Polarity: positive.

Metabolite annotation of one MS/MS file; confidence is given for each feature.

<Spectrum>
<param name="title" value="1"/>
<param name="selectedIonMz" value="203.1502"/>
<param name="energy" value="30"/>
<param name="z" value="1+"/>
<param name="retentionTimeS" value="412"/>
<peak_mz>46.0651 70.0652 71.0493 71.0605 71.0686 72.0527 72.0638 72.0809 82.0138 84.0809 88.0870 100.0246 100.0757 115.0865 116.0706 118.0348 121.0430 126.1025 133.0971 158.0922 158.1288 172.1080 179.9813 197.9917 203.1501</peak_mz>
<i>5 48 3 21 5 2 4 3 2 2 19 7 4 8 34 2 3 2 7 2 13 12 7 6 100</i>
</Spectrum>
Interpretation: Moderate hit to Symmetric dimethylarginine, CN=C(NC)NCCCC(N)C(=O)O; C8H18N4O2 as [M+H]+. The formula is firmer than the structure. Ambiguous: N,N-dimethylarginine (CN(C)C(=N)NCCCC(N)C(=O)O) fits too. Compound class: Organic acids and derivatives / Carboxylic acids and derivatives.
Peak assignments: 70.0652 C4H8N+; 71.0605 C3H7N2+; 72.0809 C4H10N+; 88.0870 C3H10N3+; 115.0865 C5H11N2O+; 116.0706 C5H10NO2+; 126.1025 C6H12N3+; 133.0971 C5H13N2O2+; 158.1288 C7H16N3O+; 172.1080 C7H14N3O2+; 203.1501 C8H19N4O2+ precursor

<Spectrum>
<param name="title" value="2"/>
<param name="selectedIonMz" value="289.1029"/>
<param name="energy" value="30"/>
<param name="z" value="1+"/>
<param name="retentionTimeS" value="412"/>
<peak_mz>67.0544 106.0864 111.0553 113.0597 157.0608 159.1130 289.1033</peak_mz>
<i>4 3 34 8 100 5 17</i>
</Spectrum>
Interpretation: Ion C11H17N2O7+, likely [M+H]+ of C11H16N2O7; structure open. (p = 0.96).
Structure candidates for C11H16N2O7 [M+H]+, most likely first: O=C(O)C(O)Cc1cn(C2OC(CO)C(O)C2O)cn1 (in silico) (0.10); not listed (0.90)
Peak assignments: 111.0553 C5H7N2O+; 157.0608 C6H9N2O3+; 159.1130 C7H15N2O2+; 289.1033 C11H17N2O7+ precursor

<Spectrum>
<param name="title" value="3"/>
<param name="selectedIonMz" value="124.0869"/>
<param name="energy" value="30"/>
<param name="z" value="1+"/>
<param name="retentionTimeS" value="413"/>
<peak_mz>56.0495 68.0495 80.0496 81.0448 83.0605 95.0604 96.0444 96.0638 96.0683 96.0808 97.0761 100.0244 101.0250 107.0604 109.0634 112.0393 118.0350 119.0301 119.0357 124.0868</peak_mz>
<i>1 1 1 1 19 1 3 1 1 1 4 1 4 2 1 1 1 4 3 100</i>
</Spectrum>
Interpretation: The ion is C6H10N3+. (p = 0.99).
Peak assignments: 56.0495 C3H6N+; 80.0496 C5H6N+; 83.0605 C4H7N2+; 95.0604 C5H7N2+; 97.0761 C5H9N2+; 107.0604 C6H7N2+; 124.0868 C6H10N3+ precursor

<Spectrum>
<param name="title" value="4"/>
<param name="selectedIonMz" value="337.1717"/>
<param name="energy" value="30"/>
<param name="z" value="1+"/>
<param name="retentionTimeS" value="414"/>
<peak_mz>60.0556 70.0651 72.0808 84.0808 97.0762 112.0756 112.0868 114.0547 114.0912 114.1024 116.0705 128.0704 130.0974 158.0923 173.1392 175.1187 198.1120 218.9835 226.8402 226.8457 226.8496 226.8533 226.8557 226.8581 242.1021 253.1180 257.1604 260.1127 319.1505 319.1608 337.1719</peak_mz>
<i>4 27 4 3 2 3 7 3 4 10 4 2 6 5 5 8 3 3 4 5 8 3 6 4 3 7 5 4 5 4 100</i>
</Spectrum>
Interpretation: Ion C12H25N4O7+, likely [M+H]+ of C12H24N4O7; structure open. (p = 0.96).
Structure candidates for C12H24N4O7 [M+H]+, most likely first: N2-Fructopyranosylarginine, N=C(N)NCCCC(NCC1(O)OCC(O)C(O)C1O)C(=O)O (0.15); NC(N)=NCCCC(NCC(=O)C(O)C(O)C(O)CO)C(=O)O (0.05); NC(N)=NCCCC(NC1C(O)OC(CO)C(O)C1O)C(=O)O (0.04); N=C(N)N(CCCC(N)C(=O)O)CC1(O)OCC(O)C(O)C1O (0.03); NC(N)=NCCCC(NC(C=O)C(O)C(O)C(O)CO)C(=O)O (in silico) (0.03); not listed (0.70)
Peak assignments: 70.0651 C4H8N+; 72.0808 C4H10N+; 84.0808 C5H10N+; 97.0762 C5H9N2+; 112.0756 C6H10NO+; 112.0868 C5H10N3+; 114.0547 C5H8NO2+; 114.0912 C6H12NO+; 114.1024 C5H12N3+; 116.0705 C5H10NO2+; 128.0704 C6H10NO2+; 130.0974 C5H12N3O+; 158.0923 C6H12N3O2+; 173.1392 C7H17N4O+; 175.1187 C6H15N4O2+; 198.1120 C10H16NO3+; 242.1021 C11H16NO5+; 257.1604 C11H21N4O3+; 260.1127 C11H18NO6+; 319.1608 C12H23N4O6+; 337.1719 C12H25N4O7+ precursor

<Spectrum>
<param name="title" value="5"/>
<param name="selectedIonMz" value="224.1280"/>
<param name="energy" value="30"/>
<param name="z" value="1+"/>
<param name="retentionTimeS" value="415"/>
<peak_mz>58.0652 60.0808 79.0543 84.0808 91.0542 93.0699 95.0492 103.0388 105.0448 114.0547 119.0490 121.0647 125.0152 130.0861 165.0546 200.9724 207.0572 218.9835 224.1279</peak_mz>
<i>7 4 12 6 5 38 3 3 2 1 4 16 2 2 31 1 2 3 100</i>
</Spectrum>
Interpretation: The ion is C12H18NO3+. (p = 1.00).
Structure candidates for C12H18NO3 [M]+, most likely first: tyrosine betaine, C[N+](C)(C)C(Cc1ccc(O)cc1)C(=O)O (0.10); C[N+](C)(C)CC(OC(=O)O)c1ccccc1 (in silico) (0.05); not listed (0.85)
Peak assignments: 58.0652 C3H8N+; 60.0808 C3H10N+; 79.0543 C6H7+; 84.0808 C5H10N+; 91.0542 C7H7+; 93.0699 C7H9+; 95.0492 C6H7O+; 103.0388 C4H7O3+; 119.0490 C8H7O+; 121.0647 C8H9O+; 130.0861 C6H12NO2+; 165.0546 C9H9O3+; 224.1279 C12H18NO3+ precursor

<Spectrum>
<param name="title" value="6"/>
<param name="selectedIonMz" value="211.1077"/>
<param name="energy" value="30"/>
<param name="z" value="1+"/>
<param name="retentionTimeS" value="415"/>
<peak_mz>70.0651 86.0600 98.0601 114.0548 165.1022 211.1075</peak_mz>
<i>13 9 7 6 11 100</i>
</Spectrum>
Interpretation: Ion C10H15N2O3+, likely [M+H]+ of C10H14N2O3; structure open. Likely class: Carboxylic acids and derivatives. (p = 0.92).
Structure candidates for C10H14N2O3 [M+H]+, most likely first: Cyclic-Pro-hyp, O=C1C2CC(O)CN2C(=O)C2CCCN12 (0.43); Pelopurin A, O=C1C2CCCN2C(=O)C2(O)CCCN12 (0.08); not listed (0.49)
Peak assignments: 70.0651 C4H8N+; 86.0600 C4H8NO+; 98.0601 C5H8NO+; 114.0548 C5H8NO2+; 165.1022 C9H13N2O+; 211.1075 C10H15N2O3+ precursor

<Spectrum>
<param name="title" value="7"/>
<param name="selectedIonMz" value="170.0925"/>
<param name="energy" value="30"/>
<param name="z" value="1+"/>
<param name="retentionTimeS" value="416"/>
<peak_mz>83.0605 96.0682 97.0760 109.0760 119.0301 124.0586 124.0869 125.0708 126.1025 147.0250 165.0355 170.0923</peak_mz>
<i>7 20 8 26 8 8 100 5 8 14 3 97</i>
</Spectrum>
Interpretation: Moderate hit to 3-methylhistidine, Cn1cncc1CC(N)C(=O)O; C7H11N3O2 as [M+H]+. The formula is firmer than the structure. Could also be N-Methylhistidine (CNC(Cc1c[nH]cn1)C(=O)O). Belongs to Organic acids and derivatives > Carboxylic acids and derivatives.
Peak assignments: 83.0605 C4H7N2+; 97.0760 C5H9N2+; 109.0760 C6H9N2+; 124.0869 C6H10N3+; 125.0708 C6H9N2O+; 126.1025 C6H12N3+; 170.0923 C7H12N3O2+ precursor

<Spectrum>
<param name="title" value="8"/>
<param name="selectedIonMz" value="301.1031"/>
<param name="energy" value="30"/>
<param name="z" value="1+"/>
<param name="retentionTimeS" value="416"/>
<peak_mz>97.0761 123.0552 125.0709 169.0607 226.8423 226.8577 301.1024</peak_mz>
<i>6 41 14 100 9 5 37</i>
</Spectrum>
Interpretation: The ion is C12H17N2O7+. (p = 0.99).
Peak assignments: 97.0761 C5H9N2+; 123.0552 C6H7N2O+; 125.0709 C6H9N2O+; 169.0607 C7H9N2O3+; 301.1024 C12H17N2O7+ precursor

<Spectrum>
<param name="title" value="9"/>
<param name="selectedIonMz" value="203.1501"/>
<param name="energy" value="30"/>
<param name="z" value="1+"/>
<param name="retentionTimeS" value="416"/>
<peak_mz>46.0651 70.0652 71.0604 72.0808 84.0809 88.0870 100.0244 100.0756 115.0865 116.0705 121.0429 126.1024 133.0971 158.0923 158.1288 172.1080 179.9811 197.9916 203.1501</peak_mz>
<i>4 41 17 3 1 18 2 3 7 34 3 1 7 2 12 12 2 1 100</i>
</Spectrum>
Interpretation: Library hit: Symmetric dimethylarginine; C8H18N4O2; [M+H]+; CN=C(NC)NCCCC(N)C(=O)O. Ambiguous: N,N-dimethylarginine (CN(C)C(=N)NCCCC(N)C(=O)O) fits too. Belongs to Organic acids and derivatives / Carboxylic acids and derivatives.
Peak assignments: 70.0652 C4H8N+; 71.0604 C3H7N2+; 72.0808 C4H10N+; 88.0870 C3H10N3+; 115.0865 C5H11N2O+; 116.0705 C5H10NO2+; 126.1024 C6H12N3+; 133.0971 C5H13N2O2+; 158.1288 C7H16N3O+; 172.1080 C7H14N3O2+; 203.1501 C8H19N4O2+ precursor

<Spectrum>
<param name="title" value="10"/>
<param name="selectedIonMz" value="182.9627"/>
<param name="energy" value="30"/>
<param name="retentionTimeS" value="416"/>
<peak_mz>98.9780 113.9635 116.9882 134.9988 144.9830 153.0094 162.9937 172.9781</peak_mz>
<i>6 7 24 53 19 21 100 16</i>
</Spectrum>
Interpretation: Unassigned.

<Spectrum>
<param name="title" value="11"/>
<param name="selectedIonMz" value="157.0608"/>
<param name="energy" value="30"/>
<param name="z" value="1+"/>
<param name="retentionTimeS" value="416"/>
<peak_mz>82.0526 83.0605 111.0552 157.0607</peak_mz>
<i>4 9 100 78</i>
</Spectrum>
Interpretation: The ion is C6H9N2O3+. Likely class: Azoles. (p = 1.00).
Peak assignments: 83.0605 C4H7N2+; 111.0552 C5H7N2O+; 157.0607 C6H9N2O3+ precursor

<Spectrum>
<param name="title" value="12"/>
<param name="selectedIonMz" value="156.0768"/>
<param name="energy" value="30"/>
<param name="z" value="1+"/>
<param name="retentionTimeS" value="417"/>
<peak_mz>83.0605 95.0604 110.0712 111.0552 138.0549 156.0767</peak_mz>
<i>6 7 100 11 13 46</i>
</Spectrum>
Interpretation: Level 2: histidine | C6H9N3O2 | [M+H]+ | c1ncc(CC(N)C(=O)O)[nH]1. Compound class: Carboxylic acids and derivatives.
Peak assignments: 83.0605 C4H7N2+; 95.0604 C5H7N2+; 110.0712 C5H8N3+ histidine immonium; 156.0767 C6H10N3O2+ precursor

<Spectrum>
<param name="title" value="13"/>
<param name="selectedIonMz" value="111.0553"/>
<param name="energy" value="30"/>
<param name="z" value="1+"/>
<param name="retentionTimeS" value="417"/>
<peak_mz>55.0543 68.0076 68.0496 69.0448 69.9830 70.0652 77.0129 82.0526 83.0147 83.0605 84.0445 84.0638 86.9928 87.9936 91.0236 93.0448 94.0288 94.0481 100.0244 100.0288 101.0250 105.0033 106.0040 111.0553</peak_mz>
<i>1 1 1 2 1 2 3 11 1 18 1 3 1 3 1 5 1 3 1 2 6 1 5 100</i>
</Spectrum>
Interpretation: The ion is C5H7N2O+. May be an in-source fragment. (p = 1.00).
Peak assignments: 55.0543 C4H7+; 68.0496 C4H6N+; 69.0448 C3H5N2+; 77.0129 C4HN2+; 83.0605 C4H7N2+; 93.0448 C5H5N2+; 111.0553 C5H7N2O+ precursor

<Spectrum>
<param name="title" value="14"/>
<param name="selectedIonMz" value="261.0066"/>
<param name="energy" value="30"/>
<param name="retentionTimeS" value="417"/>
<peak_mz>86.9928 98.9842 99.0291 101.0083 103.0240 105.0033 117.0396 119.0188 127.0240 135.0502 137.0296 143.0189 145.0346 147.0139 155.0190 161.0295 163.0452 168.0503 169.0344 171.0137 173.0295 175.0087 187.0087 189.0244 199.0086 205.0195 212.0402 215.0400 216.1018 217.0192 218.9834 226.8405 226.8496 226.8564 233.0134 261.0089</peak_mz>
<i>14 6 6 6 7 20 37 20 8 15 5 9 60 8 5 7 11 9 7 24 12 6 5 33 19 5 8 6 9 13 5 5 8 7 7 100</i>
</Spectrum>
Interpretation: No annotation.

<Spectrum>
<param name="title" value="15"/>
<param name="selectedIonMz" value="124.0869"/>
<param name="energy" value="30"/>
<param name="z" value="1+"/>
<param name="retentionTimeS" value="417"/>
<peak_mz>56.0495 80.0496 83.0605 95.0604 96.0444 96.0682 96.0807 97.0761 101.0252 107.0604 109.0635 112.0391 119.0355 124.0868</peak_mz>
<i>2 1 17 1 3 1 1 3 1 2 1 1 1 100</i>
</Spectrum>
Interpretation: The ion is C6H10N3+. (p = 1.00).
Peak assignments: 56.0495 C3H6N+; 80.0496 C5H6N+; 83.0605 C4H7N2+; 95.0604 C5H7N2+; 97.0761 C5H9N2+; 107.0604 C6H7N2+; 124.0868 C6H10N3+ precursor

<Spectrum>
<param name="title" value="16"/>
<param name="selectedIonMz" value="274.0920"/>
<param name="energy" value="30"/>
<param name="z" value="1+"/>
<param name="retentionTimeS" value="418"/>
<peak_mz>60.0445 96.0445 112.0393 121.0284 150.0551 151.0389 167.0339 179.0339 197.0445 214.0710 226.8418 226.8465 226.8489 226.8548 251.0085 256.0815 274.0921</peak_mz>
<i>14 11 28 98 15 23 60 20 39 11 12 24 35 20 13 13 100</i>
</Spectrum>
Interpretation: The ion is C11H16NO7+. (p = 1.00).
Peak assignments: 60.0445 C2H6NO+; 96.0445 C5H6NO+; 112.0393 C5H6NO2+; 121.0284 C7H5O2+; 150.0551 C8H8NO2+; 151.0389 C8H7O3+; 167.0339 C8H7O4+; 179.0339 C9H7O4+; 197.0445 C9H9O5+; 214.0710 C9H12NO5+; 256.0815 C11H14NO6+; 274.0921 C11H16NO7+ precursor

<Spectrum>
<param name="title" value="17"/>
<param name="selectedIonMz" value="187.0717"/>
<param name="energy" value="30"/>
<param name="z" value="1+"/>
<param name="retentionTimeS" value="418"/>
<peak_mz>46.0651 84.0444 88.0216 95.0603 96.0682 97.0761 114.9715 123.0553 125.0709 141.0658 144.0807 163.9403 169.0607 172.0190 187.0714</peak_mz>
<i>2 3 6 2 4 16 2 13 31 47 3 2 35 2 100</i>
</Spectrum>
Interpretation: Ion C7H11N2O4+, likely [M+H]+ of C7H10N2O4; structure open. (p = 0.95).
Structure candidates for C7H10N2O4 [M+H]+, most likely first: 2,3-dihydroxy-3-(1-methylimidazol-4-yl)propanoic acid, Cn1cnc(C(O)C(O)C(=O)O)c1 (0.45); 2,3-dihydroxy-3-(3-methylimidazol-4-yl)propanoic acid, Cn1cncc1C(O)C(O)C(=O)O (in silico) (0.06); not listed (0.49)
Peak assignments: 46.0651 C2H8N+; 84.0444 C4H6NO+; 97.0761 C5H9N2+; 123.0553 C6H7N2O+; 125.0709 C6H9N2O+; 141.0658 C6H9N2O2+; 169.0607 C7H9N2O3+; 187.0714 C7H11N2O4+ precursor

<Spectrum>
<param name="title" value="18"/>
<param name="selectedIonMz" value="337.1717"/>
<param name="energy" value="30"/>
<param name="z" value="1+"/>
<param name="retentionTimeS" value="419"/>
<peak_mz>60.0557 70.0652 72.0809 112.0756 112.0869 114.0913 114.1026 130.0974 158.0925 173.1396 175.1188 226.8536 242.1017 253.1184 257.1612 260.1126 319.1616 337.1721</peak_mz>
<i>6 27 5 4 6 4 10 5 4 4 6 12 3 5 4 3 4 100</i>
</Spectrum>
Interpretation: Ion C12H25N4O7+, likely [M+H]+ of C12H24N4O7; structure open. (p = 0.97).
Structure candidates for C12H24N4O7 [M+H]+, most likely first: N2-Fructopyranosylarginine, N=C(N)NCCCC(NCC1(O)OCC(O)C(O)C1O)C(=O)O (0.15); NC(N)=NCCCC(NCC(=O)C(O)C(O)C(O)CO)C(=O)O (0.05); NC(N)=NCCCC(NC1C(O)OC(CO)C(O)C1O)C(=O)O (0.04); N=C(N)N(CCCC(N)C(=O)O)CC1(O)OCC(O)C(O)C1O (0.03); NC(N)=NCCCC(NC(C=O)C(O)C(O)C(O)CO)C(=O)O (in silico) (0.03); not listed (0.70)
Peak assignments: 70.0652 C4H8N+; 72.0809 C4H10N+; 112.0756 C6H10NO+; 112.0869 C5H10N3+; 114.0913 C6H12NO+; 114.1026 C5H12N3+; 130.0974 C5H12N3O+; 158.0925 C6H12N3O2+; 173.1396 C7H17N4O+; 175.1188 C6H15N4O2+; 242.1017 C11H16NO5+; 257.1612 C11H21N4O3+; 260.1126 C11H18NO6+; 319.1616 C12H23N4O6+; 337.1721 C12H25N4O7+ precursor
